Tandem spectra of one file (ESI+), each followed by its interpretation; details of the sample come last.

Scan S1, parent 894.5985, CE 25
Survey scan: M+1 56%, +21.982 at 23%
86.0969 56 C5H12N+
184.0730 999 C5H15NO4P+
The ion is best explained as C53H85NO8P+. It comes off at 7.0 min.

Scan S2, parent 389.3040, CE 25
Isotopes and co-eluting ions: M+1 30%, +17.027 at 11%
79.0547 132 C6H7+
81.0703 212 C6H9+
83.0859 58 C6H11+
91.0544 112 C7H7+
93.0702 178 C7H9+
95.0859 200 C7H11+
97.1018 21 C7H13+
105.0699 108 C8H9+
107.0857 137 C8H11+
109.1011 89 C8H13+
119.0856 133 C9H11+
121.1011 137 C9H13+
123.1161 31
131.0859 61 C10H11+
133.1010 90 C10H13+
135.1167 72 C10H15+
137.0956 22 C9H13O+
145.1009 45 C11H13+
147.1167 46 C11H15+
149.1322 32 C11H17+
150.0475 24
159.1169 28 C12H15+
161.1323 51 C12H17+
163.1468 23
175.1479 29 C13H19+
301.2340 44
389.3044 999 C25H41O3+ (precursor)
Composition C25H41O3+; not identified further. It comes off at 6.9 min.

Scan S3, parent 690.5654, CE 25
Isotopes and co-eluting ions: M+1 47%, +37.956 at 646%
102.1279 999 C6H16N+
184.0729 73
Ion formula probably C42H76NO6+. Another ion of the same compound would help confirm this. It comes off at 6.9 min.

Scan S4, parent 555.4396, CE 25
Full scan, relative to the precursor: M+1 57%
95.0859 300 C7H11+
100.8834 135
109.1013 112 C8H13+
113.0958 188 C7H13O+
125.0262 132
135.0800 173 C9H11O+
137.0962 126 C9H13O+
189.1276 184 C13H17O+
203.1431 184 C14H19O+
211.1100 161
211.1467 142
215.1422 131
225.1261 236
229.1571 152
239.1802 136 C18H23+
248.1554 131 C19H20+•
257.1895 183 C18H25O+
261.0982 135
269.9771 119
281.1893 893 C20H25O+
284.0249 119
299.2001 999 C20H27O2+
301.2336 173
317.2095 139
423.8722 129
531.1749 129
537.4334 204 C36H57O3+
555.4343 444
Composition C36H59O4+; not identified further. It comes off at 6.9 min.

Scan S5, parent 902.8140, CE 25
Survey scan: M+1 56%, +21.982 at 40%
81.0704 95 C6H9+
83.0860 71 C6H11+
86.0968 116
95.0858 150 C7H11+
97.1014 67 C7H13+
109.1014 75 C8H13+
121.1013 53 C9H13+
123.1172 51 C9H15+
135.1165 51 C10H15+
146.9816 218
149.1314 51
184.0734 71
228.2395 46
265.2516 76
293.2102 65
339.2875 52
575.4984 64
600.5044 55
601.5194 178 C39H69O4+
602.5236 103
603.5332 999 C39H71O4+
604.5343 87
605.5488 235 C39H73O4+
622.4841 57
717.4866 49
718.4858 194
719.4919 787
843.4816 240
Composition C57H108NO6+; not identified further. Likely class: Glycerolipids. It comes off at 6.9 min.

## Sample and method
Organism: Mus musculus
Acquired on: Thermo Q Exactive Plus Orbitrap
Study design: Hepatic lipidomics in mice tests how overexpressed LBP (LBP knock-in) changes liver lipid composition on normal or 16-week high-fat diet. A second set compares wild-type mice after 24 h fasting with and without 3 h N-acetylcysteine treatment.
Time: 3 h NAC
Material: liver
Treatment: 24 h fasting then N-acetylcysteine
Genotype: wild type
Method: positive mode, reversed phase C18
Title: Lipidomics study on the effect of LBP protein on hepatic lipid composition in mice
